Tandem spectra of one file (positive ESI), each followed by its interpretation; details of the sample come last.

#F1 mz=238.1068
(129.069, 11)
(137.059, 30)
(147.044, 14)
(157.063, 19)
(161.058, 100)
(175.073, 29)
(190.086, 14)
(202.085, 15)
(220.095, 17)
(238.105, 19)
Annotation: Composition C12H16NO4+; not identified further. Estimated probability 1.00. RT = 24 s.
Peak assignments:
- 129.069 = C10H9+
- 137.059 = C8H9O2+
- 147.044 = C9H7O2+ (loss of C3H9NO2)
- 157.063 = C11H9O+ (loss of CH7NO3)
- 161.058 = C10H9O2+ (loss of C2H7NO2)
- 175.073 = C11H11O2+ (loss of CH5NO2)
- 190.086 = C11H12NO2+ (loss of CH4O2)
- 202.085 = C12H12NO2+ (loss of 2 H2O)
- 220.095 = C12H14NO3+ (loss of H2O)
- 238.105 = precursor

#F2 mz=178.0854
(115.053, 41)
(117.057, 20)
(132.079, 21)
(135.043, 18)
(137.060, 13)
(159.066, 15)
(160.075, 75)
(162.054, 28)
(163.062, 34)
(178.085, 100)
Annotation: Likely formula C10H11NO2 ([M+H]+, ion C10H12NO2+). Estimated probability 0.78. RT = 28 s.
Peak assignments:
- 115.053 = C9H7+ (loss of CH5NO2)
- 132.079 = C9H10N+ (loss of CH2O2)
- 135.043 = C8H7O2+ (loss of C2H5N)
- 137.060 = C8H9O2+ (loss of C2H3N)
- 160.075 = C10H10NO+ (loss of H2O)
- 162.054 = C9H8NO2+ (loss of CH4)
- 178.085 = precursor
Possible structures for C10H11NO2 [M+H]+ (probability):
- 1,2-Dehydrosalsolinol, CC1=NCCc2cc(O)c(O)cc21: 0.11
- something else: 0.89

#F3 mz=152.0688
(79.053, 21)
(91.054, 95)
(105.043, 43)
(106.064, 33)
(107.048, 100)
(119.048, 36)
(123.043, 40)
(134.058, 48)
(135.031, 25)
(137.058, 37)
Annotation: Composition C8H10NO2+; not identified further. Estimated probability 1.00. RT = 22 s.
Peak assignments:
- 79.053 = C6H7+ (loss of C2H3NO2)
- 91.054 = C7H7+ (loss of CH3NO2)
- 106.064 = C7H8N+ (loss of CH2O2)
- 107.048 = C7H7O+ (loss of CH3NO)
- 123.043 = C7H7O2+ (loss of CH3N)
- 134.058 = C8H8NO+ (loss of H2O)

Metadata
Source given for the study: food metagenome
Acquired on: maXis
Preparation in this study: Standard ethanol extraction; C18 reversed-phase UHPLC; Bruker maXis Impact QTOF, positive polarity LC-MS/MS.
Material: red chard, stem
Extract: ethanol
Method: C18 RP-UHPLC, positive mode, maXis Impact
Dataset: GFOP - Food - Plate20 fruit/veg
Tags: Global FoodOmics, GFOP, food, fruit, vegetable, metabolome
